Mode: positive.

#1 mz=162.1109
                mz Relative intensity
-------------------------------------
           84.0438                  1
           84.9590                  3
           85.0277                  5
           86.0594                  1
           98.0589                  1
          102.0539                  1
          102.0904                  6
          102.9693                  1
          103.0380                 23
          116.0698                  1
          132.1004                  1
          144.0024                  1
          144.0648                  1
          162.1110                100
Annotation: Composition C7H16NO3+; not identified further. tR 0.3 min.
Peak assignments: 162.1110: C7H16NO3+ precursor; 103.0380: C4H7O3+ loss of C3H9N; 102.0904: C5H12NO+ loss of C2H4O2; 85.0277: C4H5O2+ loss of C3H11NO; 84.0438: C4H6NO+ loss of C3H10O2

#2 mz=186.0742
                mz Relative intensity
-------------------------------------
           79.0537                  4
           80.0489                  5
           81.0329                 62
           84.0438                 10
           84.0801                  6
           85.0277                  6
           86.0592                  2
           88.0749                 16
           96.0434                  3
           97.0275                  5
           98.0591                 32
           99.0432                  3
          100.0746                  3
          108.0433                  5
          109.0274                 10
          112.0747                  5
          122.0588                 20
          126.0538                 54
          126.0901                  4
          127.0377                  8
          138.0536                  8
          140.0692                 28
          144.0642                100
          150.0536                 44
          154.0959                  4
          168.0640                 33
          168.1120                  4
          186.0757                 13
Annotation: Composition C8H12NO4+; not identified further. tR 0.5 min.
Peak assignments: 186.0757: C8H12NO4+ precursor; 168.0640: C8H10NO3+ loss of H2O; 150.0536: C8H8NO2+ loss of 2 H2O; 144.0642: C6H10NO3+ loss of C2H2O; 140.0692: C7H10NO2+ loss of CH2O2; 138.0536: C7H8NO2+ loss of CH4O2; 127.0377: C6H7O3+ loss of C2H5NO; 126.0538: C6H8NO2+ loss of C2H4O2; 122.0588: C7H8NO+ loss of CH2O2 + H2O; 112.0747: C6H10NO+ loss of C2H2O3; 109.0274: C6H5O2+ loss of C2H7NO2; 108.0433: C6H6NO+ loss of C2H6O3; 98.0591: C5H8NO+ loss of C3H4O3; 97.0275: C5H5O2+ loss of C3H7NO2; 88.0749: C4H10NO+ loss of C4H2O3; 85.0277: C4H5O2+; 84.0801: C5H10N+; 84.0438: C4H6NO+; 81.0329: C5H5O+; 80.0489: C5H6N+; 79.0537: C6H7+

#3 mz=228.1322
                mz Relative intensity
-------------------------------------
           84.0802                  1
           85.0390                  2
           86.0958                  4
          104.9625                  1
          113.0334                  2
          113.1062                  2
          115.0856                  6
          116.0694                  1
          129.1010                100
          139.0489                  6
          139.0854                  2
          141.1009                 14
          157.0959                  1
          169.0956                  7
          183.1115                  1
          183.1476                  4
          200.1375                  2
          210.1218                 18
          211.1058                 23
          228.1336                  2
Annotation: Composition C10H18N3O3+; not identified further. tR 0.7 min.
Peak assignments: 228.1336: C10H18N3O3+ precursor; 211.1058: C10H15N2O3+ loss of NH3; 210.1218: C10H16N3O2+ loss of H2O; 169.0956: C8H13N2O2+ loss of C2H5NO; 141.1009: C7H13N2O+ loss of C3H5NO2; 139.0489: C6H7N2O2+ loss of C4H11NO; 129.1010: C6H13N2O+ loss of C4H5NO2; 115.0856: C5H11N2O+
Possible structures for C10H17N3O3 [M+H]+ (probability): CC(C)CC1NC(=O)C(CC(N)=O)NC1=O: 11%; Cordycedipeptide A, CCC(C)C1NC(=O)C(CC(N)=O)NC1=O: 4%; something else: 85%

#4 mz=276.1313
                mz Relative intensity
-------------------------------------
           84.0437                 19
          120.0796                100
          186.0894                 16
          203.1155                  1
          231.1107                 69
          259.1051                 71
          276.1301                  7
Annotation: Composition C14H18N3O3+; not identified further. Likely class: Carboxylic acids and derivatives. tR 1.2 min.
Peak assignments: 276.1301: C14H18N3O3+ precursor; 259.1051: C14H15N2O3+ loss of NH3; 231.1107: C13H15N2O2+ loss of CH3NO; 186.0894: C12H12NO+ loss of C2H6N2O2; 120.0796: C8H10N+; 84.0437: C4H6NO+
Possible structures for C14H17N3O3 [M+H]+ (probability): Cyclo(S-Phe-S-Gln), NC(=O)CCC1NC(=O)C(Cc2ccccc2)NC1=O: 30%; something else: 70%

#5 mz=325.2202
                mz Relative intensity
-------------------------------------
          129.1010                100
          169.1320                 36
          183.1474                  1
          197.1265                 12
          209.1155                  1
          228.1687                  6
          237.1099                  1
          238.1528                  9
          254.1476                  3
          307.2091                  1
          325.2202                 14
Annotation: C16H29N4O3+; most likely C16H28N4O3 as [M+H]+. No structure assigned. Likely class: Carboxylic acids and derivatives. tR 1.2 min.
Peak assignments: 325.2202: C16H29N4O3+ precursor; 238.1528: C12H20N3O2+ loss of C4H9NO; 228.1687: C11H22N3O2+ loss of C5H7NO; 197.1265: C10H17N2O2+; 169.1320: C9H17N2O+; 129.1010: C6H13N2O+
Possible structures for C16H28N4O3 [M+H]+ (probability): CC(C)C(NC(=O)C1CCCN1)C(=O)NCC(=O)N1CCCC1 (in silico): 15%; something else: 85%

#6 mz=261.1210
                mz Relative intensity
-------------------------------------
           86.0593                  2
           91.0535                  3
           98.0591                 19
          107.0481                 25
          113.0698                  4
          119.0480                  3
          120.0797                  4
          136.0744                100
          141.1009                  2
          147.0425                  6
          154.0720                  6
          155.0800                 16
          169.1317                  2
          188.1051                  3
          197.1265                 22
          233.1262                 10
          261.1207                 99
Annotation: [M+H]+ of C14H16N2O3. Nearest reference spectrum cyclo(tyrosyl-prolyl), O=C1C(Cc2ccc(O)cc2)N=C(O)C2CCCN12; the fit is partial, so an isomer is as likely. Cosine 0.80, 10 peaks. tR 1.4 min.
Peak assignments: 261.1207: C14H17N2O3+ precursor; 233.1262: C13H17N2O2+ loss of CO; 188.1051: C12H14NO+ loss of C2H3NO2; 155.0800: C7H11N2O2+; 147.0425: C9H7O2+; 136.0744: C8H10NO+; 119.0480: C8H7O+; 113.0698: C5H9N2O+; 107.0481: C7H7O+; 98.0591: C5H8NO+

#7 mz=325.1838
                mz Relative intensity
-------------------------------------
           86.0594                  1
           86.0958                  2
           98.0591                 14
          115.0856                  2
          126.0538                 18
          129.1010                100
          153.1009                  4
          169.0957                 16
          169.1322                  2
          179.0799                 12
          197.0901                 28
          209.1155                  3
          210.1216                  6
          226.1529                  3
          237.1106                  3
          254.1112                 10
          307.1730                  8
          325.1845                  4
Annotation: C15H25N4O4+; most likely C15H24N4O4 as [M+H]+. No structure assigned. Likely class: Carboxylic acids and derivatives. tR 1.5 min.
Peak assignments: 325.1845: C15H25N4O4+ precursor; 307.1730: C15H23N4O3+ loss of H2O; 254.1112: C11H16N3O4+ loss of C4H9N; 210.1216: C10H16N3O2+; 197.0901: C9H13N2O3+; 179.0799: C9H11N2O2+; 169.0957: C8H13N2O2+; 153.1009: C8H13N2O+; 129.1010: C6H13N2O+; 126.0538: C6H8NO2+; 98.0591: C5H8NO+
Possible structures for C15H24N4O4 [M+H]+ (probability): CC(NC(=O)C1CCCN1C=O)C(=O)NCC(=O)N1CCCC1 (in silico): 16%; something else: 84%

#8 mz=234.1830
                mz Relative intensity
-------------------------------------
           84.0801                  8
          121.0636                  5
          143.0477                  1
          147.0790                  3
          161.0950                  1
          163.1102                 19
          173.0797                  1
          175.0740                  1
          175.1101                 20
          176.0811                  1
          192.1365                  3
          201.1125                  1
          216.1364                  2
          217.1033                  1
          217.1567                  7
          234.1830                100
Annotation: C15H24NO+; most likely C15H23NO as [M+H]+. No structure assigned. tR 2.5 min.
Peak assignments: 234.1830: C15H24NO+ precursor; 217.1567: C15H21O+ loss of NH3; 192.1365: C12H18NO+ loss of C3H6; 175.1101: C12H15O+ loss of C3H9N; 163.1102: C11H15O+ loss of C4H9N; 147.0790: C10H11O+ loss of C5H13N; 121.0636: C8H9O+; 84.0801: C5H10N+

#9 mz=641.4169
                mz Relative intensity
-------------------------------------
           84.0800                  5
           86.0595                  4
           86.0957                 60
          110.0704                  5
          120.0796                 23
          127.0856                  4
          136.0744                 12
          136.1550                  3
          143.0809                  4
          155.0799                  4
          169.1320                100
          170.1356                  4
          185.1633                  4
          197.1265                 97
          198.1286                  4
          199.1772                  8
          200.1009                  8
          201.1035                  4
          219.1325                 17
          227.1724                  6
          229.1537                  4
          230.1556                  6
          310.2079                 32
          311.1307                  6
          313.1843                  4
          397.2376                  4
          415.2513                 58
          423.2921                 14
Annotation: C31H57N6O8+; most likely C31H56N6O8 as [M+H]+. No structure assigned. tR 2.5 min.
Peak assignments: 415.2513: C19H35N4O6+; 313.1843: C14H25N4O4+; 227.1724: C12H23N2O2+; 200.1009: C8H14N3O3+; 197.1265: C10H17N2O2+; 185.1633: C10H21N2O+; 169.1320: C9H17N2O+; 143.0809: C6H11N2O2+; 136.0744: C8H10NO+; 127.0856: C6H11N2O+; 120.0796: C8H10N+; 110.0704: C5H8N3+; 86.0957: C5H12N+; 86.0595: C4H8NO+; 84.0800: C5H10N+

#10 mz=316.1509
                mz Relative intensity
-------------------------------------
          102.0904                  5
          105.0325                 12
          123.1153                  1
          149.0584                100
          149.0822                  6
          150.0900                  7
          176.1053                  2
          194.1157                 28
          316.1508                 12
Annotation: Composition C18H22NO4+; not identified further. Likely class: Benzene and substituted derivatives. tR 3.0 min.
Peak assignments: 316.1508: C18H22NO4+ precursor; 194.1157: C11H16NO2+; 150.0900: C9H12NO+; 149.0584: C9H9O2+; 105.0325: C7H5O+; 102.0904: C5H12NO+

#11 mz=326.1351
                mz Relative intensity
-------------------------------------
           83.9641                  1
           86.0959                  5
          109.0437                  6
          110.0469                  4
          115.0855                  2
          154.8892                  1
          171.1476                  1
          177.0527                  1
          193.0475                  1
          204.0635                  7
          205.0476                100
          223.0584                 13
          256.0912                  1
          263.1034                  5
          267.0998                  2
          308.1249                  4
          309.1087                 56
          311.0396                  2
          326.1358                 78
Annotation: Composition C19H20NO4+; not identified further. tR 3.1 min.
Peak assignments: 326.1358: C19H20NO4+ precursor; 309.1087: C19H17O4+ loss of NH3; 263.1034: C18H15O2+ loss of CH5NO2; 205.0476: C11H9O4+; 204.0635: C11H10NO3+; 86.0959: C5H12N+

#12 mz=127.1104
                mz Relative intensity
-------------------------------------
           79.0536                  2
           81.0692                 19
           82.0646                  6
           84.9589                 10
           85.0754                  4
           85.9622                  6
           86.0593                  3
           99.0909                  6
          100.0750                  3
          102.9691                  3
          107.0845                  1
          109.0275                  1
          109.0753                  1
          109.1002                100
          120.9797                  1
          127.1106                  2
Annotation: Composition C8H15O+; not identified further. tR 3.1 min.
Peak assignments: 127.1106: C8H15O+ precursor; 109.1002: C8H13+ loss of H2O; 81.0692: C6H9+ loss of C2H6O

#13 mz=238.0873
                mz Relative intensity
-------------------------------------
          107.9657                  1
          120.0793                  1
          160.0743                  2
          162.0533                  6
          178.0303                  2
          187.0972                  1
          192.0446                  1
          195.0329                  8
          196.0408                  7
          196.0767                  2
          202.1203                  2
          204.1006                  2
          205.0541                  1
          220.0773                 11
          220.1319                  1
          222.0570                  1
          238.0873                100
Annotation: C12H16NO2S+; most likely C12H15NO2S as [M+H]+. No structure assigned. tR 3.1 min.
Peak assignments: 238.0873: C12H16NO2S+ precursor; 222.0570: C11H12NO2S+ loss of CH4; 220.0773: C12H14NOS+ loss of H2O; 204.1006: C12H14NO2+ loss of H2S; 196.0767: C10H14NOS+ loss of C2H2O; 196.0408: C9H10NO2S+ loss of C3H6; 195.0329: C9H9NO2S+•; 178.0303: C9H8NOS+ loss of C3H8O; 162.0533: C9H8NO2+ loss of C3H8S; 160.0743: C10H10NO+ loss of C2H6OS; 120.0793: C8H10N+

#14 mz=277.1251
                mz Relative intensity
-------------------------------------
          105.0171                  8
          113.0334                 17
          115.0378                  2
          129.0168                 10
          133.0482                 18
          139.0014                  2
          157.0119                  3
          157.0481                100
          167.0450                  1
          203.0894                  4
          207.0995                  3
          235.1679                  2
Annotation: [M+H]+ of C12H20O7: Triethyl citrate, CCOC(=O)CC(O)(CC(=O)OCC)C(=O)OCC. Likely class: Carboxylic acids and derivatives. tR 3.2 min.
Peak assignments: 157.0481: C7H9O4+; 133.0482: C5H9O4+; 129.0168: C5H5O4+; 105.0171: C3H5O4+
Possible structures for C12H20O7 [M+H]+ (probability): Triethyl citrate, CCOC(=O)CC(O)(CC(=O)OCC)C(=O)OCC: 92%; something else: 8%

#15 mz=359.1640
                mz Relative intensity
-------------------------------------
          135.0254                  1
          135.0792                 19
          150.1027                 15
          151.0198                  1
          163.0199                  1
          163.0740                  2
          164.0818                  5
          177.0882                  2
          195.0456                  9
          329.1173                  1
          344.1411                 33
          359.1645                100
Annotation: Precursor ion composition C21H27O3S+; no structure assigned. tR 3.6 min.
Peak assignments: 359.1645: C21H27O3S+ precursor; 344.1411: C20H24O3S+•; 195.0456: C10H11O2S+; 164.0818: C10H12O2+•; 163.0740: C10H11O2+; 163.0199: C9H7OS+; 151.0198: C8H7OS+; 150.1027: C10H14O+•; 135.0792: C9H11O+

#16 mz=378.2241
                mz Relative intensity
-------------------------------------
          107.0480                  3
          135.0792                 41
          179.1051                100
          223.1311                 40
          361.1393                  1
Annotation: Composition C21H32NO5+; not identified further. Likely class: Benzene and substituted derivatives. tR 3.8 min.
Peak assignments: 223.1311: C13H19O3+; 179.1051: C11H15O2+; 135.0792: C9H11O+

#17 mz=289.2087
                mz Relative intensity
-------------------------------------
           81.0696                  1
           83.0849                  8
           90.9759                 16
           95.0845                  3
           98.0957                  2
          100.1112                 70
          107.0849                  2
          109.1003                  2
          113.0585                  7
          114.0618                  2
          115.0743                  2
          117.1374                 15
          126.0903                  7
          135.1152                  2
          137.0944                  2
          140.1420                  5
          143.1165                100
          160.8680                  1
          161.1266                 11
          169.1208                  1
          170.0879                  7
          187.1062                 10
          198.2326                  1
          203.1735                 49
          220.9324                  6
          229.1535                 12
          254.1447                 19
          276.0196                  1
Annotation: C14H29N2O4+; most likely C14H28N2O4 as [M+H]+. No structure assigned. tR 4.0 min.
Peak assignments: 229.1535: C11H21N2O3+ loss of C3H8O; 203.1735: C10H23N2O2+ loss of C4H6O2; 187.1062: C8H15N2O3+; 161.1266: C7H17N2O2+; 143.1165: C7H15N2O+; 140.1420: C9H18N+; 126.0903: C7H12NO+; 117.1374: C6H17N2+; 113.0585: C6H9O2+; 100.1112: C6H14N+; 83.0849: C6H11+
Possible structures for C14H28N2O4 [M+H]+ (probability): CC(C)OC(=O)NCCCCCCNC(=O)OC(C)C: 19%; something else: 81%

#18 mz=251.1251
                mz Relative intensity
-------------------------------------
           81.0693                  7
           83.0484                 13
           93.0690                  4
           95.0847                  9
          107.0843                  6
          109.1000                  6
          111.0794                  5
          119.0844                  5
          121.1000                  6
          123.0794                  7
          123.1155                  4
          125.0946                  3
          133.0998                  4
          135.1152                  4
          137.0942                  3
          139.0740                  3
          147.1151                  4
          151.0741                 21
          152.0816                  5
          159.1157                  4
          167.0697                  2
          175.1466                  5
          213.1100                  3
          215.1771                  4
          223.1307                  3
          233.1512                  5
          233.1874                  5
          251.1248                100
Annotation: Composition C14H19O4+; not identified further. tR 4.1 min.
Peak assignments: 251.1248: C14H19O4+ precursor; 223.1307: C13H19O3+ loss of CO; 213.1100: C11H17O4+ loss of C3H2; 159.1157: C12H15+ loss of C2H4O4; 152.0816: C9H12O2+•; 151.0741: C9H11O2+; 147.1151: C11H15+; 139.0740: C8H11O2+; 137.0942: C9H13O+; 135.1152: C10H15+; 133.0998: C10H13+; 125.0946: C8H13O+; 123.1155: C9H15+; 123.0794: C8H11O+; 121.1000: C9H13+; 119.0844: C9H11+; 111.0794: C7H11O+; 109.1000: C8H13+; 107.0843: C8H11+; 95.0847: C7H11+; 93.0690: C7H9+; 83.0484: C5H7O+; 81.0693: C6H9+

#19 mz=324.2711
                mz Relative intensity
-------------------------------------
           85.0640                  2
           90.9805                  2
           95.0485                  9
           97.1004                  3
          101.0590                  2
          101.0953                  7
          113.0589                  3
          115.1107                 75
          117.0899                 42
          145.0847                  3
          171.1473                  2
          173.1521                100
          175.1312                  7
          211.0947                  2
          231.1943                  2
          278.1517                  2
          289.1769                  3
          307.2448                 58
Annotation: C16H38NO5+; most likely C16H34O5 as [M+NH4]+. No structure assigned. Likely class: Organooxygen compounds. tR 4.2 min.
Peak assignments: 307.2448: C16H35O5+ loss of NH3; 175.1312: C9H19O3+; 173.1521: C10H21O2+; 117.0899: C6H13O2+; 115.1107: C7H15O+; 101.0953: C6H13O+; 95.0485: C6H7O+
Possible structures for C16H34O5 [M+NH4]+ (probability): CCCCOCC(C)OCC(C)OCC(C)OCC(C)O: 45%; 3-[3-[3-(3-butoxypropoxy)propoxy]propoxy]propan-1-ol, CCCCOCCCOCCCOCCCOCCCO: 16%; 2-[2-[2-(2-butoxypropoxy)propoxy]propoxy]propan-1-ol, CCCCOC(C)COC(C)COC(C)COC(C)CO: 4%; something else: 35%

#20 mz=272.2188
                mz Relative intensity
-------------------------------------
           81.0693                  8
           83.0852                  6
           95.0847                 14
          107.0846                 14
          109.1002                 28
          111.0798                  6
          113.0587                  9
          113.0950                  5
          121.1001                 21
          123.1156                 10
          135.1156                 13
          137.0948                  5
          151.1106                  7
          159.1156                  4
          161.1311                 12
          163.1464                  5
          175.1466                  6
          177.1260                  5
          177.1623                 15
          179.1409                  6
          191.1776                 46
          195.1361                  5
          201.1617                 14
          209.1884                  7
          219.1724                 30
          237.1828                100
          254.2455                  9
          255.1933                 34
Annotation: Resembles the [M+NH4]+ spectrum of a known compound (C=CC(C)(O)CCC=C(C)C1CC=C(C)C(=O)O1, m/z 268.1907); the precursor differs by +H4. Formula C15H26O3, [M+NH4]+. The link is tentative. tR 4.2 min.
Peak assignments: 237.1828: C15H25O2+ loss of H2O + NH3; 219.1724: C15H23O+ loss of 2 H2O + NH3; 209.1884: C14H25O+ loss of CH5NO2; 201.1617: C15H21+ loss of H9NO3; 195.1361: C12H19O2+ loss of C3H11NO; 191.1776: C14H23+ loss of CH7NO3; 177.1623: C13H21+ loss of C2H9NO3; 177.1260: C12H17O+ loss of C3H13NO2; 175.1466: C13H19+ loss of C2H11NO3; 163.1464: C12H19+; 161.1311: C12H17+; 159.1156: C12H15+; 137.0948: C9H13O+; 135.1156: C10H15+; 123.1156: C9H15+; 121.1001: C9H13+; 113.0950: C7H13O+; 113.0587: C6H9O2+; 111.0798: C7H11O+; 109.1002: C8H13+; 107.0846: C8H11+; 95.0847: C7H11+; 81.0693: C6H9+

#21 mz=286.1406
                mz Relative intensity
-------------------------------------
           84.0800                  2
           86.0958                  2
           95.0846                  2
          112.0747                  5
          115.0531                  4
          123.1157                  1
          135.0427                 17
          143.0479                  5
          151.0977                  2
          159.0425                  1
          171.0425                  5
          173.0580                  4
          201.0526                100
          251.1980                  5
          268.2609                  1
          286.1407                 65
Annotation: Composition C17H20NO3+; not identified further. Likely class: Benzodioxoles. tR 4.3 min.
Peak assignments: 286.1407: C17H20NO3+ precursor; 201.0526: C12H9O3+ loss of C5H11N; 171.0425: C11H7O2+; 143.0479: C10H7O+; 135.0427: C8H7O2+; 112.0747: C6H10NO+

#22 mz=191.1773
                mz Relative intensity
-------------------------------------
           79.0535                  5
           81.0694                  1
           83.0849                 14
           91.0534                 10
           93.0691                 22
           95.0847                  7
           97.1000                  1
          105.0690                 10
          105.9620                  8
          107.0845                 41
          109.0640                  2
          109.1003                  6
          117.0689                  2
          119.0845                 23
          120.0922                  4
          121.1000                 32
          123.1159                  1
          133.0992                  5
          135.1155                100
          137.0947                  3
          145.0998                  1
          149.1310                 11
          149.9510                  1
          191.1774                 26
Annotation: Composition C14H23+; not identified further. May be an in-source fragment. tR 4.4 min.
Peak assignments: 191.1774: C14H23+ precursor; 149.1310: C11H17+ loss of C3H6; 135.1155: C10H15+ loss of C4H8; 133.0992: C10H13+ loss of C4H10; 121.1000: C9H13+ loss of C5H10; 119.0845: C9H11+ loss of C5H12; 109.1003: C8H13+ loss of C6H10; 107.0845: C8H11+ loss of C6H12; 105.0690: C8H9+ loss of C6H14; 95.0847: C7H11+ loss of C7H12; 93.0691: C7H9+ loss of C7H14; 91.0534: C7H7+; 83.0849: C6H11+; 79.0535: C6H7+

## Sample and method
Species: Homo sapiens
Instrument: Q Exactive
Preparation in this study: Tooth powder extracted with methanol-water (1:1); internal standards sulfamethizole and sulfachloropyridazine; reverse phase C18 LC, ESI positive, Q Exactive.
Clinical group: no disease reported
Method: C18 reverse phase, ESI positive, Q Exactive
Material: tooth powder
Extract: methanol-water (1:1)
Project: phase2 1000 teeth
